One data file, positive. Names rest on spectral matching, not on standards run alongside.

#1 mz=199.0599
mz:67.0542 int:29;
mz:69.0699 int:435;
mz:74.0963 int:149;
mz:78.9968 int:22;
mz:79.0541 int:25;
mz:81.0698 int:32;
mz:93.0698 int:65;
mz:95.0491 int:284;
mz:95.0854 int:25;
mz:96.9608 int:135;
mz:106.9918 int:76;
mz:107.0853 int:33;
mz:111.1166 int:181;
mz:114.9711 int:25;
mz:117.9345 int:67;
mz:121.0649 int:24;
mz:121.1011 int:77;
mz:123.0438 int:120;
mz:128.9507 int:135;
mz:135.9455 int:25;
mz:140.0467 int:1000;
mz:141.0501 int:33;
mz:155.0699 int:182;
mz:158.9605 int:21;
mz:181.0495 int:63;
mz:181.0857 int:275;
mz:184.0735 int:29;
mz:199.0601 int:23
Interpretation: Ion C9H11O5+, likely [M+H]+ of C9H10O5; structure open. Confidence 0.98. tR 486 s.
Assigned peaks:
69.0699 C5H9+ loss of C4H2O5
93.0698 C7H9+ loss of C2H2O5
95.0491 C6H7O+ loss of C3H4O4
123.0438 C7H7O2+ loss of C2H4O3
140.0467 C7H8O3+•
155.0699 C8H11O3+ loss of CO2
181.0495 C9H9O4+ loss of H2O
199.0601 precursor
Chance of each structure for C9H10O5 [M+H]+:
0.16 Syringic acid, COc1cc(C(=O)O)cc(OC)c1O
0.14 3-Hydroxy-4,5-dimethoxybenzoic acid, COc1cc(C(=O)O)cc(O)c1OC
0.70 something else

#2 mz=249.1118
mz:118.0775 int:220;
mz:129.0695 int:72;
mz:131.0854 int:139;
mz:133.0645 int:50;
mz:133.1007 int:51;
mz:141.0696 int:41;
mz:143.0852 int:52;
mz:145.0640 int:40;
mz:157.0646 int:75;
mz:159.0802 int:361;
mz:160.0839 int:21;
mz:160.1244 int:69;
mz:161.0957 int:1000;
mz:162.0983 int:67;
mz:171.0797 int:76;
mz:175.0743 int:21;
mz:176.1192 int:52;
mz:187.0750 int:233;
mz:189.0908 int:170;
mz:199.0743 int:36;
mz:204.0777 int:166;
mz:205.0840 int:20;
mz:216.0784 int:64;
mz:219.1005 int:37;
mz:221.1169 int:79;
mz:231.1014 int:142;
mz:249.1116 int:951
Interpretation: Ion formula C14H17O4+; adduct and structure open. Confidence 1.00. tR 487 s.
Assigned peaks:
118.0775 C9H10+•
129.0695 C10H9+ loss of C4H8O4
131.0854 C10H11+ loss of C4H6O4
133.0645 C9H9O+ loss of C5H8O3
133.1007 C10H13+ loss of C4H4O4
141.0696 C11H9+ loss of C3H8O4
143.0852 C11H11+ loss of C3H6O4
157.0646 C11H9O+ loss of C3H8O3
159.0802 C11H11O+ loss of C3H6O3
161.0957 C11H13O+ loss of C3H4O3
171.0797 C12H11O+ loss of C2H6O3
187.0750 C12H11O2+ loss of C2H6O2
189.0908 C12H13O2+ loss of C2H4O2
204.0777 C12H12O3+•
221.1169 C13H17O3+ loss of CO
231.1014 C14H15O3+ loss of H2O
249.1116 precursor

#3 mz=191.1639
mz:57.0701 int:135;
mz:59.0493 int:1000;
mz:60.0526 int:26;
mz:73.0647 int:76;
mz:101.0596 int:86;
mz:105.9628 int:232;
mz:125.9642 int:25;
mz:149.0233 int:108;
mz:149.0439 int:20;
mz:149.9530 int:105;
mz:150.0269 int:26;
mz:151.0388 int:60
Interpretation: Ion C10H23O3+, likely [M+H]+ of C10H22O3; structure open. Likely class: Organooxygen compounds. Confidence 0.92. tR 490 s.
Assigned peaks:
57.0701 C4H9+ loss of C6H14O3
59.0493 C3H7O+ loss of C7H16O2
73.0647 C4H9O+ loss of C6H14O2
101.0596 C5H9O2+ loss of C5H14O
Chance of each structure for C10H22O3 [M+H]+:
0.20 1-(1-butoxypropan-2-yloxy)propan-2-ol, CCCCOCC(C)OCC(C)O
0.04 2-(2-butoxypropoxy)propan-1-ol, CCCCOC(C)COC(C)CO
0.76 something else

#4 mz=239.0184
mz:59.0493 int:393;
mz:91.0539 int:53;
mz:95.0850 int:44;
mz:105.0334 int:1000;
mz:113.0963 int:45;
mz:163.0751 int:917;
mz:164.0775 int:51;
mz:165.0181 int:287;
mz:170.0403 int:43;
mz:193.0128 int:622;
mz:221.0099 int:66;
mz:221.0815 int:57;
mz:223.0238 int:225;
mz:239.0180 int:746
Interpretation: Ion C10H7O7+, likely [M+H]+ of C10H6O7; structure open. Confidence 0.92. tR 490 s.
Assigned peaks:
105.0334 C7H5O+ loss of C3H2O6
165.0181 C8H5O4+ loss of C2H2O3
193.0128 C9H5O5+ loss of CH2O2
239.0180 precursor

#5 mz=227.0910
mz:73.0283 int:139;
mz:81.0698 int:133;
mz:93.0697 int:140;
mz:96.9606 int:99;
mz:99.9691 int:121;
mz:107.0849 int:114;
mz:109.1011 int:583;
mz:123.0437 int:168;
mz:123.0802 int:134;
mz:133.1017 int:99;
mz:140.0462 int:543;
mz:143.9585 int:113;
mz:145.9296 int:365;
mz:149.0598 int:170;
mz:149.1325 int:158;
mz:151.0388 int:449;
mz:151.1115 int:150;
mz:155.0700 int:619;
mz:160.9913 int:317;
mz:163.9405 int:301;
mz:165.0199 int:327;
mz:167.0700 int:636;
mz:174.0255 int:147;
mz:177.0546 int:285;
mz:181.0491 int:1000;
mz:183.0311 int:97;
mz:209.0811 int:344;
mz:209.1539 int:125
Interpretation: Ion C11H15O5+, likely [M+H]+ of C11H14O5; structure open. Likely class: Organooxygen compounds. Confidence 0.91. tR 491 s.
Assigned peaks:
73.0283 C3H5O2+ loss of C8H10O3
81.0698 C6H9+ loss of C5H6O5
93.0697 C7H9+ loss of C4H6O5
107.0849 C8H11+ loss of C3H4O5
109.1011 C8H13+ loss of C3H2O5
123.0437 C7H7O2+ loss of C4H8O3
123.0802 C8H11O+ loss of C3H4O4
140.0462 C7H8O3+•
149.0598 C9H9O2+ loss of C2H6O3
151.0388 C8H7O3+ loss of C3H8O2
155.0700 C8H11O3+ loss of C3H4O2
167.0700 C9H11O3+ loss of C2H4O2
177.0546 C10H9O3+ loss of CH6O2
181.0491 C9H9O4+ loss of C2H6O
209.0811 C11H13O4+ loss of H2O
Chance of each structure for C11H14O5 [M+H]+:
0.18 COc1cc(C(=O)CCO)cc(OC)c1O
0.82 something else

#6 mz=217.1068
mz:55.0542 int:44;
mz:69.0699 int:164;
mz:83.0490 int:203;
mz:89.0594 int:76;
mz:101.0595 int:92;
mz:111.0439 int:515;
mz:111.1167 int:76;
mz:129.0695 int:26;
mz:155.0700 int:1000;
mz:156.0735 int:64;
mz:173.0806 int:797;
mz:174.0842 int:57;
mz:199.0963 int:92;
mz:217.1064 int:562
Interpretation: Ion formula C10H17O5+; adduct and structure open. Confidence 0.99. tR 492 s.
Assigned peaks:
55.0542 C4H7+ loss of C6H10O5
69.0699 C5H9+ loss of C5H8O5
83.0490 C5H7O+ loss of C5H10O4
89.0594 C4H9O2+ loss of C6H8O3
101.0595 C5H9O2+ loss of C5H8O3
111.0439 C6H7O2+ loss of C4H10O3
111.1167 C8H15+ loss of C2H2O5
155.0700 C8H11O3+ loss of C2H6O2
173.0806 C8H13O4+ loss of C2H4O
199.0963 C10H15O4+ loss of H2O
217.1064 precursor

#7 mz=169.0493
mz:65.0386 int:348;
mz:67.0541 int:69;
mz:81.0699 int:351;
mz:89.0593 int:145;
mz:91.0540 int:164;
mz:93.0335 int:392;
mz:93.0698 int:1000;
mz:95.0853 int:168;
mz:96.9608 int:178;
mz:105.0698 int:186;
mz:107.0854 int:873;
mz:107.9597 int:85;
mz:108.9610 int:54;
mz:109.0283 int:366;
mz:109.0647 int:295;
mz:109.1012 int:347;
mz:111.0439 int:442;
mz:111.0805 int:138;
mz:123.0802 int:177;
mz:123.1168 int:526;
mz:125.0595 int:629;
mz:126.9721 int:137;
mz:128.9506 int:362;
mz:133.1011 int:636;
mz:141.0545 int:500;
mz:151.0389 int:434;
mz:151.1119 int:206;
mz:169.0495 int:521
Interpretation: Ion C8H9O4+, likely [M+H]+ of C8H8O4; structure open. Confidence 0.96. tR 492 s.
Assigned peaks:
65.0386 C5H5+ loss of C3H4O4
67.0541 C5H7+ loss of C3H2O4
81.0699 C6H9+ loss of C2O4
91.0540 C7H7+ loss of CH2O4
93.0335 C6H5O+ loss of C2H4O3
109.0283 C6H5O2+ loss of C2H4O2
111.0439 C6H7O2+ loss of C2H2O2
125.0595 C7H9O2+ loss of CO2
141.0545 C7H9O3+ loss of CO
151.0389 C8H7O3+ loss of H2O
169.0495 precursor
Chance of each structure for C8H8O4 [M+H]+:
0.16 2,6-Dimethoxyquinone, COC1=CC(=O)C=C(OC)C1=O
0.10 2,5-Dimethoxy-1,4-benzoquinone, COC1=CC(=O)C(OC)=CC1=O
0.04 4,5-dimethoxycyclohexa-3,5-diene-1,2-dione, COC1=CC(=O)C(=O)C=C1OC
0.04 3,5-dimethoxycyclohexa-3,5-diene-1,2-dione, COC1=CC(=O)C(=O)C(OC)=C1
0.66 something else

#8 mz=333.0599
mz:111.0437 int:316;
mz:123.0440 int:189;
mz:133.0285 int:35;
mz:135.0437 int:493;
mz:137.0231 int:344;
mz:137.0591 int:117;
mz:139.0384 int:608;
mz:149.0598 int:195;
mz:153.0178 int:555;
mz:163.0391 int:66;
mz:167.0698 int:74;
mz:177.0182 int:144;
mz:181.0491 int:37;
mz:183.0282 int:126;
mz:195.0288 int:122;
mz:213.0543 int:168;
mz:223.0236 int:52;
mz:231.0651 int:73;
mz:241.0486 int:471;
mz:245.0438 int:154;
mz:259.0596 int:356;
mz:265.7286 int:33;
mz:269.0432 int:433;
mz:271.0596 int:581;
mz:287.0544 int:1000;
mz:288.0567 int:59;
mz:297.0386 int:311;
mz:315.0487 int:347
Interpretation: Ion formula C16H13O8+; adduct and structure open. Confidence 1.00. tR 493 s.
Assigned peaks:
111.0437 C6H7O2+
123.0440 C7H7O2+
135.0437 C8H7O2+ loss of C8H6O6
137.0231 C7H5O3+ loss of C9H8O5
137.0591 C8H9O2+ loss of C8H4O6
139.0384 C7H7O3+ loss of C9H6O5
149.0598 C9H9O2+ loss of C7H4O6
153.0178 C7H5O4+ loss of C9H8O4
163.0391 C9H7O3+ loss of C7H6O5
177.0182 C9H5O4+ loss of C7H8O4
183.0282 C8H7O5+ loss of C8H6O3
195.0288 C9H7O5+ loss of C7H6O3
213.0543 C13H9O3+ loss of C3H4O5
223.0236 C10H7O6+ loss of C6H6O2
231.0651 C13H11O4+ loss of C3H2O4
241.0486 C14H9O4+ loss of C2H4O4
245.0438 C13H9O5+ loss of C3H4O3
259.0596 C14H11O5+ loss of C2H2O3
269.0432 C15H9O5+ loss of CH2O2 + H2O
271.0596 C15H11O5+ loss of CH2O3
287.0544 C15H11O6+ loss of CH2O2
297.0386 C16H9O6+ loss of 2 H2O
315.0487 C16H11O7+ loss of H2O

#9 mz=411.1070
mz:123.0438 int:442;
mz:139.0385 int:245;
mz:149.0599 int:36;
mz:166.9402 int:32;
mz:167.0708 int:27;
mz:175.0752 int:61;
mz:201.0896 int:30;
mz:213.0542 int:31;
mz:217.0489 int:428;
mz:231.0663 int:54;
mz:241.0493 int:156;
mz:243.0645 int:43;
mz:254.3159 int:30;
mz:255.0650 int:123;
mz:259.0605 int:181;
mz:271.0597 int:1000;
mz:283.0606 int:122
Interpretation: Ion formula C22H19O8+; adduct and structure open. Confidence 1.00. tR 494 s.
Assigned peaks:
123.0438 C7H7O2+
139.0385 C7H7O3+
175.0752 C11H11O2+
217.0489 C12H9O4+ loss of C10H10O4
241.0493 C14H9O4+ loss of C8H10O4
243.0645 C14H11O4+ loss of C8H8O4
255.0650 C15H11O4+ loss of C7H8O4
259.0605 C14H11O5+ loss of C8H8O3
271.0597 C15H11O5+ loss of C7H8O3
283.0606 C16H11O5+ loss of C6H8O3

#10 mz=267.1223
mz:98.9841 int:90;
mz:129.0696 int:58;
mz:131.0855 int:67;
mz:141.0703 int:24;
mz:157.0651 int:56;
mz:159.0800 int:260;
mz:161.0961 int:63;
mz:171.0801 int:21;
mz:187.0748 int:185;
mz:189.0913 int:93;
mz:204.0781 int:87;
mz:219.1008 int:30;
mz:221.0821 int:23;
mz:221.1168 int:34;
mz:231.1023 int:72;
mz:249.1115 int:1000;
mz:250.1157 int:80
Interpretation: Ion C14H19O5+, likely [M+H]+ of C14H18O5; structure open. Confidence 0.92. tR 497 s.
Assigned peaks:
129.0696 C10H9+ loss of C4H10O5
131.0855 C10H11+ loss of C4H8O5
157.0651 C11H9O+ loss of C3H10O4
159.0800 C11H11O+ loss of C3H8O4
161.0961 C11H13O+ loss of C3H6O4
187.0748 C12H11O2+ loss of C2H8O3
189.0913 C12H13O2+ loss of C2H6O3
231.1023 C14H15O3+ loss of 2 H2O
249.1115 C14H17O4+ loss of H2O

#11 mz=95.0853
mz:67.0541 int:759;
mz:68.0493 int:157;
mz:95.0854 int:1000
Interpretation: Ion formula C7H11+; adduct and structure open. Confidence 1.00. tR 498 s.
Assigned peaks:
67.0541 C5H7+ loss of C2H4
95.0854 precursor

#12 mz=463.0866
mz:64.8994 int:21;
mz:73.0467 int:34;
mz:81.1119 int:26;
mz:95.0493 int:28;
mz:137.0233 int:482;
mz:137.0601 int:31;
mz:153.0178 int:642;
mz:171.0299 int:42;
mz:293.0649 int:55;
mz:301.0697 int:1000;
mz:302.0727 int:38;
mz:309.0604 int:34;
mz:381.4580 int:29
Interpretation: Ion formula C21H19O12+; adduct and structure open. Confidence 0.99. tR 499 s.
Assigned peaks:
137.0233 C7H5O3+
153.0178 C7H5O4+
293.0649 C14H13O7+ loss of C7H6O5
301.0697 C16H13O6+ loss of C5H6O6

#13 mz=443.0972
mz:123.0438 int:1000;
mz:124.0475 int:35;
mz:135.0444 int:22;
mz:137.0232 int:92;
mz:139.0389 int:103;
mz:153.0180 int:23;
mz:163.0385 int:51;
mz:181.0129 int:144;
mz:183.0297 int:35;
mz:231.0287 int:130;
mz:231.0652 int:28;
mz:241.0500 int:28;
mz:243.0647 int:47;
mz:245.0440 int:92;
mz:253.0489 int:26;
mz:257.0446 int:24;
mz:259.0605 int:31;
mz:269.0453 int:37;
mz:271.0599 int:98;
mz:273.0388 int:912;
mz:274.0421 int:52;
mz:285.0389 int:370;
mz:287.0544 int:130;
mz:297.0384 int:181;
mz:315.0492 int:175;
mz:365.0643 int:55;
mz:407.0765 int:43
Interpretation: Ion formula C22H19O10+; adduct and structure open. Confidence 1.00. tR 499 s.
Assigned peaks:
123.0438 C7H7O2+
137.0232 C7H5O3+
139.0389 C7H7O3+
163.0385 C9H7O3+
181.0129 C8H5O5+
231.0287 C12H7O5+
243.0647 C14H11O4+
245.0440 C13H9O5+ loss of C9H10O5
271.0599 C15H11O5+ loss of C7H8O5
273.0388 C14H9O6+ loss of C8H10O4
285.0389 C15H9O6+ loss of C7H10O4
287.0544 C15H11O6+ loss of C7H8O4
297.0384 C16H9O6+ loss of C6H10O4
315.0492 C16H11O7+ loss of C6H8O3
365.0643 C20H13O7+ loss of C2H6O3
407.0765 C22H15O8+ loss of 2 H2O

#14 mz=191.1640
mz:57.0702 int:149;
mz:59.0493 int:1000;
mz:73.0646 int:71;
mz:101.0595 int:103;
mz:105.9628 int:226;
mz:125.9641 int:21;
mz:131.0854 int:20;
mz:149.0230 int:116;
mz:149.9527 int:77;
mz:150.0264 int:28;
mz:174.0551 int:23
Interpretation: Ion C10H23O3+, likely [M+H]+ of C10H22O3; structure open. Likely class: Organooxygen compounds. Confidence 0.92. tR 500 s.
Assigned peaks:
57.0702 C4H9+ loss of C6H14O3
59.0493 C3H7O+ loss of C7H16O2
73.0646 C4H9O+ loss of C6H14O2
101.0595 C5H9O2+ loss of C5H14O
Chance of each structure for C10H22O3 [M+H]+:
0.20 1-(1-butoxypropan-2-yloxy)propan-2-ol, CCCCOCC(C)OCC(C)O
0.04 2-(2-butoxypropoxy)propan-1-ol, CCCCOC(C)COC(C)CO
0.76 something else

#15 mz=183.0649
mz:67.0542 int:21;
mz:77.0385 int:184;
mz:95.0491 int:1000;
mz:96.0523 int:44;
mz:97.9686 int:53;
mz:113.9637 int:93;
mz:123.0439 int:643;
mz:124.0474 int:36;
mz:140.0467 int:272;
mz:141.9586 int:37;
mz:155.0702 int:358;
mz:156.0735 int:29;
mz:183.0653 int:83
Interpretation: [M+H]+, C9H10O4, COc1cc(C=O)cc(OC)c1O, Syringaldehyde [level 2]. Class: Phenols. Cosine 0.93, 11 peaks. tR 502 s.
Assigned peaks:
67.0542 C5H7+ loss of C4H4O4
77.0385 C6H5+ phenyl
95.0491 C6H7O+ loss of C3H4O3
123.0439 C7H7O2+ loss of C2H4O2
140.0467 C7H8O3+•
155.0702 C8H11O3+ loss of CO
183.0653 precursor

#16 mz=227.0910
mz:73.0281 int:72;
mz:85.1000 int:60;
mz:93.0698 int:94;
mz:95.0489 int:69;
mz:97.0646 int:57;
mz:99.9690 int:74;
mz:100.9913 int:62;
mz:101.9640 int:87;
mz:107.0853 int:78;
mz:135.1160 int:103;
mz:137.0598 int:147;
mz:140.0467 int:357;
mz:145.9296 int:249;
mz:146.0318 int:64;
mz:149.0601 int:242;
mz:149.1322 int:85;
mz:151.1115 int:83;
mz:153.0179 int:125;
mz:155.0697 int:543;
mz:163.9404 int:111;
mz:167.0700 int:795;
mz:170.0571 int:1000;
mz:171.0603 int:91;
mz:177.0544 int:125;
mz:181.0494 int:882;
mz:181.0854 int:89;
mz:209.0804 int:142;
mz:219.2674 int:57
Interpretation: Ion C11H15O5+, likely [M+H]+ of C11H14O5; structure open. Likely class: Organooxygen compounds. Confidence 0.94. tR 503 s.
Assigned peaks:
73.0281 C3H5O2+ loss of C8H10O3
93.0698 C7H9+ loss of C4H6O5
95.0489 C6H7O+ loss of C5H8O4
97.0646 C6H9O+ loss of C5H6O4
107.0853 C8H11+ loss of C3H4O5
137.0598 C8H9O2+ loss of C3H6O3
140.0467 C7H8O3+•
149.0601 C9H9O2+ loss of C2H6O3
153.0179 C7H5O4+ loss of C4H10O
155.0697 C8H11O3+ loss of C3H4O2
167.0700 C9H11O3+ loss of C2H4O2
170.0571 C8H10O4+•
177.0544 C10H9O3+ loss of CH6O2
181.0494 C9H9O4+ loss of C2H6O
181.0854 C10H13O3+ loss of CH2O2
209.0804 C11H13O4+ loss of H2O
Chance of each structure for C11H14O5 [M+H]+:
0.19 COc1cc(C(=O)CCO)cc(OC)c1O
0.81 something else

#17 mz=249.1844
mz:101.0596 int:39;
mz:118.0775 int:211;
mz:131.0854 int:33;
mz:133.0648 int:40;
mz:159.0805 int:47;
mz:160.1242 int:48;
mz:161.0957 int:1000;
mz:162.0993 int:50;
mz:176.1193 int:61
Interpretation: Ion formula C16H25O2+; adduct and structure open. May be an in-source fragment. Confidence 0.98. tR 504 s.
Assigned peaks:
118.0775 C9H10+•
133.0648 C9H9O+ loss of C7H16O
161.0957 C11H13O+ loss of C5H12O

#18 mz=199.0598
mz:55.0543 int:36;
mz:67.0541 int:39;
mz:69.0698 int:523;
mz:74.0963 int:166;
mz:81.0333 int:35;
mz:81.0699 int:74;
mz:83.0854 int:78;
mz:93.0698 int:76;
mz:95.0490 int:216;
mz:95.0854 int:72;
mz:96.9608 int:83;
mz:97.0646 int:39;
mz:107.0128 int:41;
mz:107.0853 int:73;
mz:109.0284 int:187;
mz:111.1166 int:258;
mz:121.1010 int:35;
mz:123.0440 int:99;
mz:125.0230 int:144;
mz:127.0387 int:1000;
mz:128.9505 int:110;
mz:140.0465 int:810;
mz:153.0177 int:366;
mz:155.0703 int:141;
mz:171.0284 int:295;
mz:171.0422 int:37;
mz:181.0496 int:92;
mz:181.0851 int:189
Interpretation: Ion C9H11O5+, likely [M+H]+ of C9H10O5; structure open. Likely class: Benzene and substituted derivatives. Confidence 1.00. tR 508 s.
Assigned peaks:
69.0698 C5H9+ loss of C4H2O5
81.0699 C6H9+ loss of C3H2O5
83.0854 C6H11+ loss of C3O5
93.0698 C7H9+ loss of C2H2O5
95.0490 C6H7O+ loss of C3H4O4
109.0284 C6H5O2+ loss of C3H6O3
123.0440 C7H7O2+ loss of C2H4O3
125.0230 C6H5O3+ loss of C3H6O2
127.0387 C6H7O3+ loss of C3H4O2
140.0465 C7H8O3+•
153.0177 C7H5O4+ loss of C2H6O
155.0703 C8H11O3+ loss of CO2
171.0284 C7H7O5+ loss of C2H4
181.0496 C9H9O4+ loss of H2O
Chance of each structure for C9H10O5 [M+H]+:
0.27 Ethyl gallate, CCOC(=O)c1cc(O)c(O)c(O)c1
0.09 Syringic acid, COc1cc(C(=O)O)cc(OC)c1O
0.06 3-Hydroxy-4,5-dimethoxybenzoic acid, COc1cc(C(=O)O)cc(O)c1OC
0.58 something else

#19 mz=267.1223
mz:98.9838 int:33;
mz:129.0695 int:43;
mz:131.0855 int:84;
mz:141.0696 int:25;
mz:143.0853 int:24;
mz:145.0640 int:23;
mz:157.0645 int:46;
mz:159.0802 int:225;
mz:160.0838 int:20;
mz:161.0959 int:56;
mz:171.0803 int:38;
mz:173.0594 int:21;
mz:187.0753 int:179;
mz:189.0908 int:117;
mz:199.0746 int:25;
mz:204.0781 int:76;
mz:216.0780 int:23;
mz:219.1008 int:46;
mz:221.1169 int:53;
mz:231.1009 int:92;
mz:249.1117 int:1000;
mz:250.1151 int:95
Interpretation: Ion C14H19O5+, likely [M+H]+ of C14H18O5; structure open. Confidence 0.94. tR 508 s.
Assigned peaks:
129.0695 C10H9+ loss of C4H10O5
131.0855 C10H11+ loss of C4H8O5
157.0645 C11H9O+ loss of C3H10O4
159.0802 C11H11O+ loss of C3H8O4
161.0959 C11H13O+ loss of C3H6O4
187.0753 C12H11O2+ loss of C2H8O3
189.0908 C12H13O2+ loss of C2H6O3
219.1008 C13H15O3+ loss of CH4O2
221.1169 C13H17O3+ loss of CH2O2
231.1009 C14H15O3+ loss of 2 H2O
249.1117 C14H17O4+ loss of H2O

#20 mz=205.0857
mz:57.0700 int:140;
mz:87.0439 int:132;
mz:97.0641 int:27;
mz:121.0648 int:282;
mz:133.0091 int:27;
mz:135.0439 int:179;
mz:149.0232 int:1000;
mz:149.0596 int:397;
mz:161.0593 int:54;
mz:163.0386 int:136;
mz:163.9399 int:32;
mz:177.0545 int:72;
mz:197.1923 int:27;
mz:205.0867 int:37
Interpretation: Ion formula C12H13O3+; adduct and structure open. Likely class: Benzene and substituted derivatives. Confidence 1.00. tR 510 s.
Assigned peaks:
57.0700 C4H9+ loss of C8H4O3
87.0439 C4H7O2+ loss of C8H6O
121.0648 C8H9O+ loss of C4H4O2
135.0439 C8H7O2+ loss of C4H6O
149.0232 C8H5O3+ loss of C4H8
149.0596 C9H9O2+ loss of C3H4O
161.0593 C10H9O2+ loss of C2H4O
163.0386 C9H7O3+ loss of C3H6
177.0545 C10H9O3+ loss of C2H4
205.0867 precursor

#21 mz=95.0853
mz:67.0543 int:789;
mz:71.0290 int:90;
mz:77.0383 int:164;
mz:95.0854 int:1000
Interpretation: Ion formula C7H11+; adduct and structure open. May be an in-source fragment. Confidence 0.99. tR 512 s.
Assigned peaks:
67.0543 C5H7+ loss of C2H4
95.0854 precursor

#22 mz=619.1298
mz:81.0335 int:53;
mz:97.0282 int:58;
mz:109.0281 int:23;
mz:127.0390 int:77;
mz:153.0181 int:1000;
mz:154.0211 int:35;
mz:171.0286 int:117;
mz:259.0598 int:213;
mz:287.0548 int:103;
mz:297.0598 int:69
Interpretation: Ion formula C28H27O16+; adduct and structure open. Confidence 0.99. tR 513 s.
Assigned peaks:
81.0335 C5H5O+
97.0282 C5H5O2+
127.0390 C6H7O3+
153.0181 C7H5O4+
171.0286 C7H7O5+
259.0598 C14H11O5+
287.0548 C15H11O6+
297.0598 C13H13O8+

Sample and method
Organisms in the study include: Aspergillaceae sp., Meruliaceae sp.
MS platform: Q Exactive Plus
Extract: 50/50 methanol/water
Material: unwetted wood shavings
Project: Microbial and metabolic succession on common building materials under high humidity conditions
